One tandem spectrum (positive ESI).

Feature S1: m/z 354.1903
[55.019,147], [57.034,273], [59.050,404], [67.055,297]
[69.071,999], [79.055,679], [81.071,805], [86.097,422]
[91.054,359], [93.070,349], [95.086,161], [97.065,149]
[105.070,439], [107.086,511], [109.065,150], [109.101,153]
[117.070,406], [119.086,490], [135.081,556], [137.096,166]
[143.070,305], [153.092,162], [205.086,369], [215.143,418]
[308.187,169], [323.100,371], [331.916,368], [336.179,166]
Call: Ion C18H28NO6+, likely [M+H]+ of C18H27NO6; structure open. (p = 0.77). tR 6.0 min.
Peak formulas, by exact mass: 308.187 C17H26NO4+ (CH2O2 lost); 215.143 C15H19O+ (C3H9NO5 lost); 205.086 C12H13O3+ (C6H15NO3 lost); 153.092 C9H13O2+; 143.070 C7H11O3+; 137.096 C9H13O+; 135.081 C9H11O+; 119.086 C9H11+; 117.070 C9H9+; 109.101 C8H13+; 109.065 C7H9O+; 107.086 C8H11+; 105.070 C8H9+; 97.065 C6H9O+; 95.086 C7H11+; 93.070 C7H9+; 91.054 C7H7+; 86.097 C5H12N+; 81.071 C6H9+; 79.055 C6H7+; 69.071 C5H9+; 67.055 C5H7+; 59.050 C3H7O+; 57.034 C3H5O+; 55.019 C3H3O+

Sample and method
Study design: Arabidopsis Col-0 plants were locally inoculated with avirulent or virulent Pseudomonas syringae, or MgCl2 as control, to induce systemic acquired resistance. Metabolomics of local infected leaves and uninfected distal leaves was compared.
Run type: pooled QC
Study: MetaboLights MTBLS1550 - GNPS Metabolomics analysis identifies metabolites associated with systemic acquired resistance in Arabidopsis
